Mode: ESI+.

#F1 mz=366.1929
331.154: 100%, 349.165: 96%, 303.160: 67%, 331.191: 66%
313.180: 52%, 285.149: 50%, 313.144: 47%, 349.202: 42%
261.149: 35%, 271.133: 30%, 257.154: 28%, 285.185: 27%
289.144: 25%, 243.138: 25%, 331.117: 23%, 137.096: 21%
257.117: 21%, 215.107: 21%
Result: C19H28NO6+; most likely C19H24O6 as [M+NH4]+. No structure assigned. Confidence 0.94. RT 255 s.
Peak formulas, by exact mass: 349.165 C19H25O6+ (NH3 lost); 331.154 C19H23O5+ (H2O + NH3 lost); 313.144 C19H21O4+ (2 H2O + NH3 lost); 303.160 C18H23O4+ (CH5NO2 lost); 289.144 C17H21O4+ (C2H7NO2 lost); 285.149 C18H21O3+ (CH7NO3 lost); 271.133 C17H19O3+ (C2H9NO3 lost); 261.149 C16H21O3+; 257.154 C17H21O2+; 257.117 C16H17O3+; 243.138 C16H19O2+; 215.107 C14H15O2+; 137.096 C9H13O+

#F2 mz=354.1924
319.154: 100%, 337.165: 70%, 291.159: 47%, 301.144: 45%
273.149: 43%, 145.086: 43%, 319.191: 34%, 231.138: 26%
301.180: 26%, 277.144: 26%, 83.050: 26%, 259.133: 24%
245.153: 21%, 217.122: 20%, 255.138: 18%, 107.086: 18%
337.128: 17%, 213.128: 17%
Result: C18H28NO6+; most likely C18H24O6 as [M+NH4]+. No structure assigned. Confidence 0.96. RT 254 s.
Peak formulas, by exact mass: 337.165 C18H25O6+ (NH3 lost); 319.154 C18H23O5+ (H2O + NH3 lost); 301.144 C18H21O4+ (2 H2O + NH3 lost); 291.159 C17H23O4+ (CH5NO2 lost); 277.144 C16H21O4+ (C2H7NO2 lost); 273.149 C17H21O3+ (CH7NO3 lost); 259.133 C16H19O3+ (C2H9NO3 lost); 255.138 C17H19O2+ (CH9NO4 lost); 245.153 C16H21O2+; 231.138 C15H19O2+; 217.122 C14H17O2+; 213.128 C15H17O+; 145.086 C7H13O3+; 107.086 C8H11+; 83.050 C5H7O+

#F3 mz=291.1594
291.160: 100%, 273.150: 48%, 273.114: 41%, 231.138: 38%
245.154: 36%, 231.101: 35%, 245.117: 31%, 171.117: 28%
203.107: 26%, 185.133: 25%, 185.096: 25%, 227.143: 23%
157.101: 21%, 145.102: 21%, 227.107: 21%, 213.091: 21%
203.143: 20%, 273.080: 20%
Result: Composition C17H23O4+; not identified further. Possibly formed in the source. Confidence 1.00. Co-elutes with F2, which gives this ion as a fragment: possibly formed in the source. RT 250 s.
Peak formulas, by exact mass: 291.160 C17H23O4+ precursor; 273.150 C17H21O3+ (H2O lost); 245.154 C16H21O2+ (CH2O2 lost); 245.117 C15H17O3+ (C2H6O lost); 231.138 C15H19O2+ (C2H4O2 lost); 231.101 C14H15O3+ (C3H8O lost); 227.143 C16H19O+ (CH2O2 + H2O lost); 227.107 C15H15O2+ (C2H8O2 lost); 213.091 C14H13O2+ (C3H10O2 lost); 203.143 C14H19O+ (C3H4O3 lost); 203.107 C13H15O2+ (C4H8O2 lost); 185.133 C14H17+; 185.096 C13H13O+; 171.117 C13H15+; 157.101 C12H13+; 145.102 C11H13+

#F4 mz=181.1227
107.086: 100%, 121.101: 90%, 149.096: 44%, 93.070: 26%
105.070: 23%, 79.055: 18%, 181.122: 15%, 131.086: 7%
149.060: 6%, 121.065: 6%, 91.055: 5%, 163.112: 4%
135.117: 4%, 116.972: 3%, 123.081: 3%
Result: Composition C11H17O2+; not identified further. Confidence 1.00. RT 274 s.
Peak formulas, by exact mass: 181.122 C11H17O2+ precursor; 163.112 C11H15O+ (H2O lost); 149.096 C10H13O+ (CH4O lost); 131.086 C10H11+ (CH6O2 lost); 121.101 C9H13+ (C2H4O2 lost); 121.065 C8H9O+ (C3H8O lost); 107.086 C8H11+ (C3H6O2 lost); 105.070 C8H9+ (C3H8O2 lost); 93.070 C7H9+ (C4H8O2 lost); 91.055 C7H7+ (C4H10O2 lost); 79.055 C6H7+

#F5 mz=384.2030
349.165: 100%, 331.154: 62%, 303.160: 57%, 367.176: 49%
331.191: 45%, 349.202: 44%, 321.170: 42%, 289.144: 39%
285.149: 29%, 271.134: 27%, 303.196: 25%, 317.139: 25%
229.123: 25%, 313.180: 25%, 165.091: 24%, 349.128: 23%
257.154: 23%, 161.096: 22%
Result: C19H30NO7+; most likely C19H26O7 as [M+NH4]+. No structure assigned. Confidence 0.96. RT 250 s.
Peak formulas, by exact mass: 367.176 C19H27O7+ (NH3 lost); 349.165 C19H25O6+ (H2O + NH3 lost); 331.154 C19H23O5+ (2 H2O + NH3 lost); 321.170 C18H25O5+ (CH5NO2 lost); 317.139 C18H21O5+ (CH9NO2 lost); 303.160 C18H23O4+ (CH7NO3 lost); 289.144 C17H21O4+ (C2H9NO3 lost); 285.149 C18H21O3+ (CH9NO4 lost); 271.134 C17H19O3+; 257.154 C17H21O2+; 165.091 C10H13O2+; 161.096 C11H13O+

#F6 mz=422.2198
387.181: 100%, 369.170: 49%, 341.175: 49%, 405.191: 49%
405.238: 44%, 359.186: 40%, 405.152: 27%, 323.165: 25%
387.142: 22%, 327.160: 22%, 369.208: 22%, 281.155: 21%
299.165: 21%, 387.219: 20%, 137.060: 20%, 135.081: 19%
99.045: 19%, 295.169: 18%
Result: C22H32NO7+; most likely C22H28O7 as [M+NH4]+. No structure assigned. Confidence 0.92. RT 250 s.
Peak formulas, by exact mass: 405.191 C22H29O7+ (NH3 lost); 387.181 C22H27O6+ (H2O + NH3 lost); 369.170 C22H25O5+ (2 H2O + NH3 lost); 359.186 C21H27O5+ (CH5NO2 lost); 341.175 C21H25O4+ (CH7NO3 lost); 327.160 C20H23O4+ (C2H9NO3 lost); 323.165 C21H23O3+ (CH9NO4 lost); 299.165 C19H23O3+; 295.169 C20H23O2+; 281.155 C19H21O2+; 137.060 C8H9O2+; 135.081 C9H11O+; 99.045 C5H7O2+

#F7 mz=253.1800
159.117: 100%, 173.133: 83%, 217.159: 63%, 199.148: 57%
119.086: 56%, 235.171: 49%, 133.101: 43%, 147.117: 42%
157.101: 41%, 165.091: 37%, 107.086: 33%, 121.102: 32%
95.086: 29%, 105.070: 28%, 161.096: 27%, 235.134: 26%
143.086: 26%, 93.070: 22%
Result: C15H25O3+; most likely C15H24O3 as [M+H]+. No structure assigned. Confidence 0.84. RT 272 s.
Peak formulas, by exact mass: 235.171 C15H23O2+ (H2O lost); 217.159 C15H21O+ (2 H2O lost); 199.148 C15H19+ (3 H2O lost); 173.133 C13H17+ (C2H8O3 lost); 165.091 C10H13O2+ (C5H12O lost); 159.117 C12H15+ (C3H10O3 lost); 157.101 C12H13+ (C3H12O3 lost); 147.117 C11H15+; 133.101 C10H13+; 121.102 C9H13+; 119.086 C9H11+; 107.086 C8H11+; 105.070 C8H9+; 95.086 C7H11+; 93.070 C7H9+

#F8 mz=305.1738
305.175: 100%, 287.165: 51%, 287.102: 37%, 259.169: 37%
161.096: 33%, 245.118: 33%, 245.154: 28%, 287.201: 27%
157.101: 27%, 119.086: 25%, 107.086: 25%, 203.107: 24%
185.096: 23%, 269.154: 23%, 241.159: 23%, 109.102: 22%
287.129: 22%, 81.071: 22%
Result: Composition C18H25O4+; not identified further. Confidence 1.00. RT 284 s.
Peak formulas, by exact mass: 305.175 C18H25O4+ precursor; 287.165 C18H23O3+ (H2O lost); 269.154 C18H21O2+ (2 H2O lost); 259.169 C17H23O2+ (CH2O2 lost); 245.154 C16H21O2+ (C2H4O2 lost); 245.118 C15H17O3+ (C3H8O lost); 241.159 C17H21O+ (CH2O2 + H2O lost); 203.107 C13H15O2+; 185.096 C13H13O+; 161.096 C11H13O+; 157.101 C12H13+; 119.086 C9H11+; 109.102 C8H13+; 107.086 C8H11+; 81.071 C6H9+

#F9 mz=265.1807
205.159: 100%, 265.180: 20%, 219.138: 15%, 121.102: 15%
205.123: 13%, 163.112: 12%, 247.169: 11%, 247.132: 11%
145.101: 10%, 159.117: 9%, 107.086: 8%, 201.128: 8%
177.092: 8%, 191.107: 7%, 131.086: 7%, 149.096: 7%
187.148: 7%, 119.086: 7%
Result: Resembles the [M+H-2H2O]+ spectrum of a known compound (COC(=O)C1=CC(O)C23OC1CC2(C)CCC(C(C)C)O3, m/z 261.1485); the precursor differs by +H4. Ion formula C16H25O3+. Treat the relationship as a lead only. RT 284 s.
Peak formulas, by exact mass: 265.180 C16H25O3+ precursor; 247.169 C16H23O2+ (H2O lost); 205.159 C14H21O+ (C2H4O2 lost); 201.128 C14H17O+ (C2H8O2 lost); 191.107 C12H15O2+ (C4H10O lost); 187.148 C14H19+ (C2H6O3 lost); 177.092 C11H13O2+ (C5H12O lost); 163.112 C11H15O+; 159.117 C12H15+; 149.096 C10H13O+; 145.101 C11H13+; 131.086 C10H11+; 121.102 C9H13+; 119.086 C9H11+; 107.086 C8H11+

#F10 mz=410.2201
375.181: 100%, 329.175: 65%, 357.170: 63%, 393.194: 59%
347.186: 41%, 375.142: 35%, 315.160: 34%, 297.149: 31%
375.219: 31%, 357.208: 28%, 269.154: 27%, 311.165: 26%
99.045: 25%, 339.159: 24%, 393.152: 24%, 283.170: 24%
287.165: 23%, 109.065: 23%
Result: C21H32NO7+; most likely C21H28O7 as [M+NH4]+. No structure assigned. Confidence 0.97. RT 259 s.
Peak formulas, by exact mass: 393.194 C21H29O7+ (NH3 lost); 375.181 C21H27O6+ (H2O + NH3 lost); 357.170 C21H25O5+ (2 H2O + NH3 lost); 347.186 C20H27O5+ (CH5NO2 lost); 339.159 C21H23O4+ (H9NO3 lost); 329.175 C20H25O4+ (CH7NO3 lost); 315.160 C19H23O4+ (C2H9NO3 lost); 311.165 C20H23O3+ (CH9NO4 lost); 297.149 C19H21O3+; 287.165 C18H23O3+; 283.170 C19H23O2+; 269.154 C18H21O2+; 109.065 C7H9O+; 99.045 C5H7O2+

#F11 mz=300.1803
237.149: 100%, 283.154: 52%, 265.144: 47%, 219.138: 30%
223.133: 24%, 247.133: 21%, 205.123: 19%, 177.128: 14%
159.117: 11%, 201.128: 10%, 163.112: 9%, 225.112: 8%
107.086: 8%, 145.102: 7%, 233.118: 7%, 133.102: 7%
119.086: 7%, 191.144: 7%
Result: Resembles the [M+NH4]+ spectrum of 3-[4-methyl-1-(2-methylpropanoyl)-3-oxocyclohexyl]butanoic acid (CC(C)C(=O)C1(C(C)CC(=O)O)CCC(C)C(=O)C1, m/z 286.2013); the precursor differs by +O -H2. Ion C15H26NO5+, neutral C15H22O5. The scaffold is a hypothesis. RT 252 s.
Peak formulas, by exact mass: 283.154 C15H23O5+ (NH3 lost); 265.144 C15H21O4+ (H2O + NH3 lost); 247.133 C15H19O3+ (2 H2O + NH3 lost); 237.149 C14H21O3+ (CH5NO2 lost); 219.138 C14H19O2+ (CH7NO3 lost); 205.123 C13H17O2+ (C2H9NO3 lost); 201.128 C14H17O+ (CH9NO4 lost); 191.144 C13H19O+; 177.128 C12H17O+; 163.112 C11H15O+; 145.102 C11H13+; 133.102 C10H13+; 119.086 C9H11+; 107.086 C8H11+

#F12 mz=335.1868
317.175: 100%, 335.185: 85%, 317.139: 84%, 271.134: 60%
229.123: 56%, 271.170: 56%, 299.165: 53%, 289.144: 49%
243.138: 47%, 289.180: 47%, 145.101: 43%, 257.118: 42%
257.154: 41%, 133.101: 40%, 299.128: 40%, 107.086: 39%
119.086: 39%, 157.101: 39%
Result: Composition C19H27O5+; not identified further. Confidence 1.00. RT 246 s.
Peak formulas, by exact mass: 335.185 C19H27O5+ precursor; 317.175 C19H25O4+ (H2O lost); 299.165 C19H23O3+ (2 H2O lost); 289.180 C18H25O3+ (CH2O2 lost); 289.144 C17H21O4+ (C2H6O lost); 271.170 C18H23O2+ (CH2O2 + H2O lost); 271.134 C17H19O3+ (C2H8O2 lost); 257.154 C17H21O2+ (C2H6O3 lost); 257.118 C16H17O3+ (C3H10O2 lost); 243.138 C16H19O2+ (C3H8O3 lost); 229.123 C15H17O2+; 157.101 C12H13+; 145.101 C11H13+; 133.101 C10H13+; 119.086 C9H11+; 107.086 C8H11+

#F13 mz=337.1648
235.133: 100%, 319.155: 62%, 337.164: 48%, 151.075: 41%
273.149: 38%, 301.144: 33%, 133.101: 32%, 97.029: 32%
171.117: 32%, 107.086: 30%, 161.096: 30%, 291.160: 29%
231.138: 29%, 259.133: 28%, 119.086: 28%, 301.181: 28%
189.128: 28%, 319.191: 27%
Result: Composition C18H25O6+; not identified further. Confidence 1.00. RT 259 s.
Peak formulas, by exact mass: 337.164 C18H25O6+ precursor; 319.155 C18H23O5+ (H2O lost); 301.144 C18H21O4+ (2 H2O lost); 291.160 C17H23O4+ (CH2O2 lost); 273.149 C17H21O3+ (CH2O2 + H2O lost); 259.133 C16H19O3+ (C2H6O3 lost); 235.133 C14H19O3+; 231.138 C15H19O2+; 189.128 C13H17O+; 171.117 C13H15+; 161.096 C11H13O+; 151.075 C9H11O2+; 133.101 C10H13+; 119.086 C9H11+; 107.086 C8H11+; 97.029 C5H5O2+

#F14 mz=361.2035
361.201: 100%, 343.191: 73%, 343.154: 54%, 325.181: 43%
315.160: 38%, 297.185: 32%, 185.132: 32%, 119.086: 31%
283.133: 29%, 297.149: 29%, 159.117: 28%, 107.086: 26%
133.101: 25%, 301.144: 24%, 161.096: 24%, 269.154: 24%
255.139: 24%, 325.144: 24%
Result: Composition C21H29O5+; not identified further. Confidence 1.00. RT 264 s.
Peak formulas, by exact mass: 361.201 C21H29O5+ precursor; 343.191 C21H27O4+ (H2O lost); 325.181 C21H25O3+ (2 H2O lost); 315.160 C19H23O4+ (C2H6O lost); 301.144 C18H21O4+ (C3H8O lost); 297.185 C20H25O2+ (CH2O2 + H2O lost); 297.149 C19H21O3+ (C2H8O2 lost); 283.133 C18H19O3+ (C3H10O2 lost); 269.154 C18H21O2+ (C3H8O3 lost); 255.139 C17H19O2+; 185.132 C14H17+; 161.096 C11H13O+; 159.117 C12H15+; 133.101 C10H13+; 119.086 C9H11+; 107.086 C8H11+

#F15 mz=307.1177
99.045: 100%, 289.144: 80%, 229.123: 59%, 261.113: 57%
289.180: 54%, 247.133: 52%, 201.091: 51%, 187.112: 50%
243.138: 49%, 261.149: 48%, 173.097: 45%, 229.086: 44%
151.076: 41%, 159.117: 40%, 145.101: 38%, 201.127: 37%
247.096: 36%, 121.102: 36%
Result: Composition C16H19O6+; not identified further. Confidence 0.98. RT 256 s.
Peak formulas, by exact mass: 261.113 C15H17O4+ (CH2O2 lost); 247.096 C14H15O4+ (C2H4O2 lost); 229.123 C15H17O2+ (CH2O4 lost); 229.086 C14H13O3+ (C2H6O3 lost); 201.127 C14H17O+; 201.091 C13H13O2+; 187.112 C13H15O+; 173.097 C12H13O+; 159.117 C12H15+; 151.076 C9H11O2+; 145.101 C11H13+; 121.102 C9H13+; 99.045 C5H7O2+

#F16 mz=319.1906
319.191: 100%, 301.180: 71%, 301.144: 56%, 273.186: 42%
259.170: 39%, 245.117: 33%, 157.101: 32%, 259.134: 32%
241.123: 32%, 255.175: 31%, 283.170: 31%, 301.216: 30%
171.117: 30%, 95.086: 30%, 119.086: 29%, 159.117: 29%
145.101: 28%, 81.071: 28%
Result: Composition C19H27O4+; not identified further. Confidence 1.00. RT 286 s.
Peak formulas, by exact mass: 319.191 C19H27O4+ precursor; 301.180 C19H25O3+ (H2O lost); 283.170 C19H23O2+ (2 H2O lost); 273.186 C18H25O2+ (CH2O2 lost); 259.170 C17H23O2+ (C2H4O2 lost); 259.134 C16H19O3+ (C3H8O lost); 255.175 C18H23O+ (CH2O2 + H2O lost); 245.117 C15H17O3+ (C4H10O lost); 241.123 C16H17O2+ (C3H10O2 lost); 171.117 C13H15+; 159.117 C12H15+; 157.101 C12H13+; 145.101 C11H13+; 119.086 C9H11+; 95.086 C7H11+; 81.071 C6H9+

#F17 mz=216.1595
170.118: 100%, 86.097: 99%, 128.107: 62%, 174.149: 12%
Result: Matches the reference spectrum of Ethyl 3-(N-butylacetamido)propionate. Formula C11H21NO3, ion [M+H]+, structure CCCCN(CCC(=O)OCC)C(C)=O. Compound class: Carboxylic acids and derivatives. RT 259 s.
Peak formulas, by exact mass: 174.149 C9H20NO2+ (C2H2O lost); 170.118 C9H16NO2+ (C2H6O lost); 128.107 C7H14NO+ from *CN(CCCC)C(C)=O; 86.097 C5H12N+

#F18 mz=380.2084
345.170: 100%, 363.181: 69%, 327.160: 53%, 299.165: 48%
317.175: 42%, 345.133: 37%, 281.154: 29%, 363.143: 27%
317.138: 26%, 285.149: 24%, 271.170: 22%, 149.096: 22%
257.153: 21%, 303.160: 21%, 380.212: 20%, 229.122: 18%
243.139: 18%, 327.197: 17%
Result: C20H30NO6+; most likely C20H26O6 as [M+NH4]+. No structure assigned. Confidence 0.95. RT 255 s.
Peak formulas, by exact mass: 380.212 C20H30NO6+ precursor; 363.181 C20H27O6+ (NH3 lost); 345.170 C20H25O5+ (H2O + NH3 lost); 327.160 C20H23O4+ (2 H2O + NH3 lost); 317.175 C19H25O4+ (CH5NO2 lost); 317.138 C18H21O5+ (C2H9NO lost); 303.160 C18H23O4+ (C2H7NO2 lost); 299.165 C19H23O3+ (CH7NO3 lost); 285.149 C18H21O3+ (C2H9NO3 lost); 281.154 C19H21O2+ (CH9NO4 lost); 271.170 C18H23O2+; 257.153 C17H21O2+; 243.139 C16H19O2+; 229.122 C15H17O2+; 149.096 C10H13O+

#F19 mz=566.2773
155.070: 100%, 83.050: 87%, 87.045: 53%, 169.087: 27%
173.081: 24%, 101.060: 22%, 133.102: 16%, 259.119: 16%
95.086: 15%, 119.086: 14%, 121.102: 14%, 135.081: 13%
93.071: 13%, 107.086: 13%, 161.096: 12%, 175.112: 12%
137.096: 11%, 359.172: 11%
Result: C25H44NO13+; most likely C25H40O13 as [M+NH4]+. No structure assigned. Class: Carboxylic acids and derivatives. Confidence 0.95. RT 286 s.
Peak formulas, by exact mass: 359.172 C17H27O8+; 259.119 C12H19O6+; 175.112 C12H15O+; 173.081 C8H13O4+; 169.087 C9H13O3+; 161.096 C11H13O+; 155.070 C8H11O3+; 137.096 C9H13O+; 135.081 C9H11O+; 133.102 C10H13+; 121.102 C9H13+; 119.086 C9H11+; 107.086 C8H11+; 101.060 C5H9O2+; 95.086 C7H11+; 93.071 C7H9+; 87.045 C4H7O2+; 83.050 C5H7O+

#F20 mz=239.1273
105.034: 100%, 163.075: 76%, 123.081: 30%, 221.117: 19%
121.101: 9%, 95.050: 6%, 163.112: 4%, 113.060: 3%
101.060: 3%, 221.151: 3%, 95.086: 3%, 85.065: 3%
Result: C13H19O4+; most likely C13H18O4 as [M+H]+. No structure assigned. Class: Benzene and substituted derivatives. Confidence 0.88. RT 266 s.
Peak formulas, by exact mass: 221.117 C13H17O3+ (H2O lost); 163.075 C10H11O2+ (C3H8O2 lost); 123.081 C8H11O+; 121.101 C9H13+; 105.034 C7H5O+; 95.050 C6H7O+

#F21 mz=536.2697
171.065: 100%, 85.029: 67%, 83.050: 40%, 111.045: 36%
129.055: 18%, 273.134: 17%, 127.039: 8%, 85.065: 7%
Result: C24H42NO12+; most likely C24H38O12 as [M+NH4]+. No structure assigned. Confidence 0.96. RT 272 s.
Peak formulas, by exact mass: 273.134 C13H21O6+; 171.065 C8H11O4+; 129.055 C6H9O3+; 127.039 C6H7O3+; 111.045 C6H7O2+; 85.065 C5H9O+; 85.029 C4H5O2+; 83.050 C5H7O+

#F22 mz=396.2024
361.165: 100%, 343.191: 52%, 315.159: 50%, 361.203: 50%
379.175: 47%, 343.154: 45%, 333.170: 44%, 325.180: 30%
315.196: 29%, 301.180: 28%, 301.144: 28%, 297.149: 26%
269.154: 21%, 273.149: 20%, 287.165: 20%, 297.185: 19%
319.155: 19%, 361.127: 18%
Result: C20H30NO7+; most likely C20H26O7 as [M+NH4]+. No structure assigned. Confidence 0.91. RT 251 s.
Peak formulas, by exact mass: 379.175 C20H27O7+ (NH3 lost); 361.165 C20H25O6+ (H2O + NH3 lost); 343.154 C20H23O5+ (2 H2O + NH3 lost); 333.170 C19H25O5+ (CH5NO2 lost); 319.155 C18H23O5+ (C2H7NO2 lost); 315.159 C19H23O4+ (CH7NO3 lost); 301.180 C19H25O3+ (CH5NO4 lost); 301.144 C18H21O4+ (C2H9NO3 lost); 297.149 C19H21O3+ (CH9NO4 lost); 287.165 C18H23O3+; 273.149 C17H21O3+; 269.154 C18H21O2+

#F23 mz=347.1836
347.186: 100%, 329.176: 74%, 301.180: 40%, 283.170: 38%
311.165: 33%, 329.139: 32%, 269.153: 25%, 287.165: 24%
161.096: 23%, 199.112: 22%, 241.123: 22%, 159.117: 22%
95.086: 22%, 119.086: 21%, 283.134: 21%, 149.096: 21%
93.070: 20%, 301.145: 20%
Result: Composition C20H27O5+; not identified further. Confidence 1.00. RT 262 s.
Peak formulas, by exact mass: 347.186 C20H27O5+ precursor; 329.176 C20H25O4+ (H2O lost); 311.165 C20H23O3+ (2 H2O lost); 301.180 C19H25O3+ (CH2O2 lost); 301.145 C18H21O4+ (C2H6O lost); 287.165 C18H23O3+ (C2H4O2 lost); 283.170 C19H23O2+ (CH2O2 + H2O lost); 283.134 C18H19O3+ (C2H8O2 lost); 241.123 C16H17O2+; 199.112 C14H15O+; 161.096 C11H13O+; 159.117 C12H15+; 149.096 C10H13O+; 119.086 C9H11+; 95.086 C7H11+; 93.070 C7H9+

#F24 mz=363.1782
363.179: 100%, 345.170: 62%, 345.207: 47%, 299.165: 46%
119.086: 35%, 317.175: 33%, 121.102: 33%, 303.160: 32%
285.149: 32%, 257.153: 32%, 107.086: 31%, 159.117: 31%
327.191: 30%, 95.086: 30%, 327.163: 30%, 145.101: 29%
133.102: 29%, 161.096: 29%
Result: C20H27O6+; most likely C20H26O6 as [M+H]+. No structure assigned. Confidence 0.93. RT 268 s.
Peak formulas, by exact mass: 363.179 C20H27O6+ precursor; 345.170 C20H25O5+ (H2O lost); 317.175 C19H25O4+ (CH2O2 lost); 303.160 C18H23O4+ (C2H4O2 lost); 299.165 C19H23O3+ (CH2O2 + H2O lost); 285.149 C18H21O3+ (C2H6O3 lost); 161.096 C11H13O+; 159.117 C12H15+; 145.101 C11H13+; 133.102 C10H13+; 121.102 C9H13+; 119.086 C9H11+; 107.086 C8H11+; 95.086 C7H11+

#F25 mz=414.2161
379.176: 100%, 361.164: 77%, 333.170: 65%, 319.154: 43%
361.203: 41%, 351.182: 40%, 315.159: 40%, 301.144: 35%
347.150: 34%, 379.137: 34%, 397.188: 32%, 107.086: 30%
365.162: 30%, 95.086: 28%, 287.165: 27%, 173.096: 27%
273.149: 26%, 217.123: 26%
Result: C20H32NO8+; most likely C20H28O8 as [M+NH4]+. No structure assigned. Confidence 0.95. RT 247 s.
Peak formulas, by exact mass: 397.188 C20H29O8+ (NH3 lost); 379.176 C20H27O7+ (H2O + NH3 lost); 365.162 C19H25O7+ (CH7NO lost); 361.164 C20H25O6+ (2 H2O + NH3 lost); 351.182 C19H27O6+ (CH5NO2 lost); 347.150 C19H23O6+ (CH9NO2 lost); 333.170 C19H25O5+ (CH7NO3 lost); 319.154 C18H23O5+ (C2H9NO3 lost); 315.159 C19H23O4+ (CH9NO4 lost); 301.144 C18H21O4+; 287.165 C18H23O3+; 273.149 C17H21O3+; 217.123 C14H17O2+; 173.096 C12H13O+; 107.086 C8H11+; 95.086 C7H11+

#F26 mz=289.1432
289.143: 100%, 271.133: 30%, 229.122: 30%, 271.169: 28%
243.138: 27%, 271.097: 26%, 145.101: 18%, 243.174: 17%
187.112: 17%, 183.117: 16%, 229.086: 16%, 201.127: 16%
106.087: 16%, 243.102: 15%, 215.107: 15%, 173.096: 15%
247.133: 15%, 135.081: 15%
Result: Composition C17H21O4+; not identified further. Confidence 1.00. RT 258 s.
Peak formulas, by exact mass: 289.143 C17H21O4+ precursor; 271.133 C17H19O3+ (H2O lost); 247.133 C15H19O3+ (C2H2O lost); 243.138 C16H19O2+ (CH2O2 lost); 243.102 C15H15O3+ (C2H6O lost); 229.122 C15H17O2+ (C2H4O2 lost); 229.086 C14H13O3+ (C3H8O lost); 215.107 C14H15O2+ (C3H6O2 lost); 201.127 C14H17O+ (C3H4O3 lost); 187.112 C13H15O+; 183.117 C14H15+; 173.096 C12H13O+; 145.101 C11H13+; 135.081 C9H11O+

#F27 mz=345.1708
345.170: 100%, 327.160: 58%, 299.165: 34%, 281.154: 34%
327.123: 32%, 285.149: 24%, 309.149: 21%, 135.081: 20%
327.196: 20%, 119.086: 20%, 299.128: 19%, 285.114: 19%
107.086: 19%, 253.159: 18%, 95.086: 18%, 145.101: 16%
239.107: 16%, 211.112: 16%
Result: Composition C20H25O5+; not identified further. Confidence 1.00. RT 248 s.
Peak formulas, by exact mass: 345.170 C20H25O5+ precursor; 327.160 C20H23O4+ (H2O lost); 309.149 C20H21O3+ (2 H2O lost); 299.165 C19H23O3+ (CH2O2 lost); 299.128 C18H19O4+ (C2H6O lost); 285.149 C18H21O3+ (C2H4O2 lost); 285.114 C17H17O4+ (C3H8O lost); 281.154 C19H21O2+ (CH2O2 + H2O lost); 253.159 C18H21O+ (C2H4O4 lost); 239.107 C16H15O2+; 211.112 C15H15O+; 145.101 C11H13+; 135.081 C9H11O+; 119.086 C9H11+; 107.086 C8H11+; 95.086 C7H11+

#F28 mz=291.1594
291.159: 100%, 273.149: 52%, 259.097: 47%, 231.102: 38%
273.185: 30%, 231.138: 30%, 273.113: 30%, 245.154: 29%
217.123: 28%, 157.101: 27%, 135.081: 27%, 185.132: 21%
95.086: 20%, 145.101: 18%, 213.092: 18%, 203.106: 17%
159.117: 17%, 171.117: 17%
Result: Composition C17H23O4+; not identified further. Confidence 1.00. RT 274 s.
Peak formulas, by exact mass: 291.159 C17H23O4+ precursor; 273.149 C17H21O3+ (H2O lost); 245.154 C16H21O2+ (CH2O2 lost); 231.138 C15H19O2+ (C2H4O2 lost); 231.102 C14H15O3+ (C3H8O lost); 217.123 C14H17O2+ (C3H6O2 lost); 213.092 C14H13O2+ (C3H10O2 lost); 203.106 C13H15O2+ (C4H8O2 lost); 185.132 C14H17+; 171.117 C13H15+; 159.117 C12H15+; 157.101 C12H13+; 145.101 C11H13+; 135.081 C9H11O+; 95.086 C7H11+

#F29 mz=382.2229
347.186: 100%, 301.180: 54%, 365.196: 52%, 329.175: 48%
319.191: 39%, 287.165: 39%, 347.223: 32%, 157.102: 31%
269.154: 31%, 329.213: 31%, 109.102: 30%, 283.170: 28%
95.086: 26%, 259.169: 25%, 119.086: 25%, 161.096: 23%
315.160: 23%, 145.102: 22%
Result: C20H32NO6+; most likely C20H28O6 as [M+NH4]+. No structure assigned. Confidence 0.95. RT 285 s.
Peak formulas, by exact mass: 365.196 C20H29O6+ (NH3 lost); 347.186 C20H27O5+ (H2O + NH3 lost); 329.175 C20H25O4+ (2 H2O + NH3 lost); 319.191 C19H27O4+ (CH5NO2 lost); 315.160 C19H23O4+ (CH9NO2 lost); 301.180 C19H25O3+ (CH7NO3 lost); 287.165 C18H23O3+ (C2H9NO3 lost); 283.170 C19H23O2+ (CH9NO4 lost); 269.154 C18H21O2+; 259.169 C17H23O2+; 161.096 C11H13O+; 157.102 C12H13+; 145.102 C11H13+; 119.086 C9H11+; 109.102 C8H13+; 95.086 C7H11+

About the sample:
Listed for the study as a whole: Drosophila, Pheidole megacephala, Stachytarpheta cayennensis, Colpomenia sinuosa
Acquired on: Q Exactive
Method: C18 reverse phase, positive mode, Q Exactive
Latitude and longitude as deposited: 21.64 N, 158.06 W
Material: seawater dissolved organic matter
Extract: methanol (100%)
Data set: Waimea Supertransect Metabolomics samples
